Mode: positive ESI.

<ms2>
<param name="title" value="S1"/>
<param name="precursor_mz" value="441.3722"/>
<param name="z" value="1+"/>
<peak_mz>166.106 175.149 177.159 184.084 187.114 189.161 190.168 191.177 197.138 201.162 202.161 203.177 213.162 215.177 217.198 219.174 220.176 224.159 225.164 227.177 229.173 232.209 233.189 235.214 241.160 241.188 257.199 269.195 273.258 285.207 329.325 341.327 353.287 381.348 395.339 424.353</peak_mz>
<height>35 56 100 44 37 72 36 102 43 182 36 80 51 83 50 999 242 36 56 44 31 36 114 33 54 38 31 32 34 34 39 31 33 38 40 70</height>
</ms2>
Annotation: Composition C30H49O2+; not identified further. Eluted at 499 s.
Structure candidates for C30H50O3 [M+H-H2O]+, most likely first: CC1(CO)CCC2(C)CCC3(C)C(=CC(O)C4C5(C)CCC(O)C(C)(C)C5CCC43C)C2C1 0.11; other 0.89
Assigned peaks: 225.164 C17H21+; 219.174 C15H23O+

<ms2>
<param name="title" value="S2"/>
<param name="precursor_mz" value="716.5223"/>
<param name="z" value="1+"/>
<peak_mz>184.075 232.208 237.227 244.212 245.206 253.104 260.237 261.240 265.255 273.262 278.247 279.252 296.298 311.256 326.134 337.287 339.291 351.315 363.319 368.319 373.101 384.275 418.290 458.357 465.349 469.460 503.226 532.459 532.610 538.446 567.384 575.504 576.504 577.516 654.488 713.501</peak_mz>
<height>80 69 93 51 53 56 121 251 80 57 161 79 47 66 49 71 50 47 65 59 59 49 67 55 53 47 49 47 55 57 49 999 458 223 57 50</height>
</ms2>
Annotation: Composition C39H75NO8P+; not identified further. Class: Glycerophospholipids. Eluted at 502 s.
Assigned peaks: 654.488 C37H69NO6P+ (C2H6O2 lost); 577.516 C37H69O4+; 575.504 C37H67O4+; 538.446 C32H60NO5+; 469.460 C30H61O3+; 465.349 C28H50O3P+; 384.275 C21H38NO5+; 339.291 C21H39O3+; 311.256 C19H35O3+; 278.247 C18H32NO+; 260.237 C18H30N+; 184.075 C12H10NO+

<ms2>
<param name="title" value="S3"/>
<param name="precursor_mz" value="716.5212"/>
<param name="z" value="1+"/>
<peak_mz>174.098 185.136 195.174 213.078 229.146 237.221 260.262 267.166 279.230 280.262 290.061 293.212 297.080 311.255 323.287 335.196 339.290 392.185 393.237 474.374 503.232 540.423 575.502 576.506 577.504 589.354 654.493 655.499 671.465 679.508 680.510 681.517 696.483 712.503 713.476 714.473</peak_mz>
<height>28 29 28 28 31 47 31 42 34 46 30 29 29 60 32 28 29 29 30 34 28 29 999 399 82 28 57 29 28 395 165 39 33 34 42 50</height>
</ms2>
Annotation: Level 3: PE 34:2 | C39H74NO8P | [M+H]+. Sum composition; the individual chains are not resolved. Eluted at 506 s.
Assigned peaks: 575.502 C37H67O4+; 237.221 C16H29O+

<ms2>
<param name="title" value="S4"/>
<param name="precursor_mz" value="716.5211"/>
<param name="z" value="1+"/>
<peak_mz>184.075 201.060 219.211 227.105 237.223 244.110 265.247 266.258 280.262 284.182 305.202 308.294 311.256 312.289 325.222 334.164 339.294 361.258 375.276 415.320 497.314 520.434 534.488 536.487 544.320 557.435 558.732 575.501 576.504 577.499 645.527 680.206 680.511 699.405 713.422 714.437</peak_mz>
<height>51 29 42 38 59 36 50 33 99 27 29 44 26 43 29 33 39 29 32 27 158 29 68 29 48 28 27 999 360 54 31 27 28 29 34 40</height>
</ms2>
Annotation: Composition C39H75NO8P+; not identified further. Class: Glycerophospholipids. Eluted at 510 s.
Assigned peaks: 575.501 C37H67O4+; 534.488 C34H64NO3+; 312.289 C19H38NO2+; 308.294 C20H38NO+; 219.211 C16H27+; 184.075 C12H10NO+

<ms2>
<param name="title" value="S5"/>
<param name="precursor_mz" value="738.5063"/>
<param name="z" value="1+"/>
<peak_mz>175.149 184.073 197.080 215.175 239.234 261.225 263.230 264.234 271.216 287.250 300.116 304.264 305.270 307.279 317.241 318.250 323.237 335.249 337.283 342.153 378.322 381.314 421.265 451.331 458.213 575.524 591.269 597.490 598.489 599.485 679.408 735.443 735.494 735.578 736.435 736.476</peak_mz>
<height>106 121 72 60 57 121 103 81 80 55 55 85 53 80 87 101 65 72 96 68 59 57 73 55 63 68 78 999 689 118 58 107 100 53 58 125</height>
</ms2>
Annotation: Composition C41H73NO8P+; not identified further. Class: Glycerophospholipids. Eluted at 519 s.
Assigned peaks: 597.490 C39H65O4+; 451.331 C27H48O3P+; 378.322 C20H44NO5+; 323.237 C23H31O+; 305.270 C17H37O4+; 304.264 C20H34NO+; 197.080 C10H13O4+; 184.073 C5H15NO4P+; 175.149 C13H19+

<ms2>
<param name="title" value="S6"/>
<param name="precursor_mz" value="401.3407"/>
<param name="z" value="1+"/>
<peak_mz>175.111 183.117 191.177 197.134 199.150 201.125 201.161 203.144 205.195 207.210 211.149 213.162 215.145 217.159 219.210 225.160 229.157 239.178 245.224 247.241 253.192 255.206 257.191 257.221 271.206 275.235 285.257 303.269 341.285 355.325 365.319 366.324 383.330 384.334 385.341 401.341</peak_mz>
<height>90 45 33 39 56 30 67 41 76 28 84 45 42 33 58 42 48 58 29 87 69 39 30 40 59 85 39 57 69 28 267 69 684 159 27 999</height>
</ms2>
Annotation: Composition C27H45O2+; not identified further. Class: Steroids and steroid derivatives. Eluted at 538 s.
Structure candidates for C27H44O2 [M+H]+, most likely first: alfacalcidol, C=C1C(=CC=C2CCCC3(C)C2CCC3C(C)CCCC(C)C)CC(O)CC1O 0.31; Calcidiol, C=C1CCC(O)CC1=CC=C1CCCC2(C)C1CCC2C(C)CCCC(C)(C)O 0.21; cholesta-5,7-dien-3beta,25-diol, CC(CCCC(C)(C)O)C1CCC2C3=CC=C4CC(O)CCC4(C)C3CCC21C 0.10; other 0.38
Assigned peaks: 401.341 C27H45O2+ precursor; 383.330 C27H43O+ (H2O lost); 365.319 C27H41+ (2 H2O lost); 303.269 C21H35O+ (C6H10O lost); 285.257 C21H33+; 271.206 C19H27O+; 247.241 C18H31+; 219.210 C16H27+; 217.159 C15H21O+; 211.149 C16H19+; 207.210 C15H27+; 205.195 C15H25+; 183.117 C14H15+; 175.111 C12H15O+

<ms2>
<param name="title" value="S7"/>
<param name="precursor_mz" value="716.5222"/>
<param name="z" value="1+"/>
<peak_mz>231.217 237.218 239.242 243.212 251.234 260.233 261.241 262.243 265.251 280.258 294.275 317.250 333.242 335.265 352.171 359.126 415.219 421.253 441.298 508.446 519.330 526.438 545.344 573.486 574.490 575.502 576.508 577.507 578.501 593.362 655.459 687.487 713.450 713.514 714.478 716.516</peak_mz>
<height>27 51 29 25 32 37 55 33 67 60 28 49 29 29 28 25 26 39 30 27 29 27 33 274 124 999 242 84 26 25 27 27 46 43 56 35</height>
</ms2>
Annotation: Fragments are those of a phosphatidylethanolamine. Mass fits PE 34:2, C39H74NO8P, as [M+H]+. Eluted at 546 s.
Assigned peaks: 716.516 C39H75NO8P+ precursor; 575.502 C37H67O4+; 573.486 C37H65O4+; 265.251 C18H33O+; 261.241 C15H33O3+

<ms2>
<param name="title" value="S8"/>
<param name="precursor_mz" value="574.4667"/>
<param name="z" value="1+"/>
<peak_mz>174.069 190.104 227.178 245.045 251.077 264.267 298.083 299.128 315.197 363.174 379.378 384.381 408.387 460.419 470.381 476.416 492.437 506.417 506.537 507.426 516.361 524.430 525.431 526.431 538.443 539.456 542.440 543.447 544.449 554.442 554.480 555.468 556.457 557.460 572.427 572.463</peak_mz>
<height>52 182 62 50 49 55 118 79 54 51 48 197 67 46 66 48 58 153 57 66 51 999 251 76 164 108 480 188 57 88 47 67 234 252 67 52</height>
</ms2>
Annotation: Best ion formula, uncertain: C32H64NO7+. Eluted at 561 s.
Assigned peaks: 556.457 C32H62NO6+ (H2O lost); 542.440 C31H60NO6+ (CH4O lost); 538.443 C32H60NO5+ (2 H2O lost); 524.430 C31H58NO5+ (CH6O2 lost); 507.426 C28H59O7+ (C4H5N lost); 384.381 C24H50NO2+; 264.267 C18H34N+

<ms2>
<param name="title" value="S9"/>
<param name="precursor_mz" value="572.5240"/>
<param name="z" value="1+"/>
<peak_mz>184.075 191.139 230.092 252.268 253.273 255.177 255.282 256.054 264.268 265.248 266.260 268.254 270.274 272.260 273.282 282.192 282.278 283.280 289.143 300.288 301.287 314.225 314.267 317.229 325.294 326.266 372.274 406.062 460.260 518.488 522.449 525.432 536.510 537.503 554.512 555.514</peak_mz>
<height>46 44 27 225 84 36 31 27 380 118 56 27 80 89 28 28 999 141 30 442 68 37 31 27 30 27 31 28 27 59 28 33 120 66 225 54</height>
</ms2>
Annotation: Ion C34H70NO5+, likely [M+H]+ of C34H69NO5; structure open. Eluted at 608 s.
Assigned peaks: 554.512 C34H68NO4+ (H2O lost); 301.287 C22H37+; 282.278 C18H36NO+; 264.268 C18H34N+; 252.268 C17H34N+

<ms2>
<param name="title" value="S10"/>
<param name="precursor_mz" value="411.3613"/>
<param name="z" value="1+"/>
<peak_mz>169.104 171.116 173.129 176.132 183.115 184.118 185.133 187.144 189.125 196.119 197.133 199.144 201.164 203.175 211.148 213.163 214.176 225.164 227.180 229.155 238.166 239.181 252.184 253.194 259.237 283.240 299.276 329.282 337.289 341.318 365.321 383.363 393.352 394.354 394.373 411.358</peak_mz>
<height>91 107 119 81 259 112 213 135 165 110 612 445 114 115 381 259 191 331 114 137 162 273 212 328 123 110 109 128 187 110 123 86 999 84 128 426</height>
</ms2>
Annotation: Composition C29H47O+; not identified further. Class: Steroids and steroid derivatives. Eluted at 630 s.
Structure candidates for C29H46O [M+H]+, most likely first: CC(C)CCCC(C)C1CCC2C3=CC=C4C(C)(CCC(O)C4(C)C)C3=CCC21C 0.12; 7-dehydroporiferasterol, CCC(C=CC(C)C1CCC2C3=CC=C4CC(O)CCC4(C)C3CCC21C)C(C)C 0.07; 5-Dehydroavenasterol, CC=C(CCC(C)C1CCC2C3=CC=C4CC(O)CCC4(C)C3CCC21C)C(C)C 0.04; CCC(CCC(C)C1CCC2C3=CC=C4CC(O)CCC4(C)C3=CCC21C)C(C)C 0.03; other 0.74
Assigned peaks: 411.358 C29H47O+ precursor; 393.352 C29H45+ (H2O lost); 365.321 C27H41+ (C2H6O lost); 337.289 C25H37+ (C4H10O lost); 329.282 C23H37O+ (C6H10 lost); 253.194 C19H25+; 227.180 C17H23+; 225.164 C17H21+; 213.163 C16H21+; 211.148 C16H19+; 201.164 C15H21+; 197.133 C15H17+; 185.133 C14H17+; 171.116 C13H15+

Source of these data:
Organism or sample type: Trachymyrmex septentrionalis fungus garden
MS platform: maXis
Sample: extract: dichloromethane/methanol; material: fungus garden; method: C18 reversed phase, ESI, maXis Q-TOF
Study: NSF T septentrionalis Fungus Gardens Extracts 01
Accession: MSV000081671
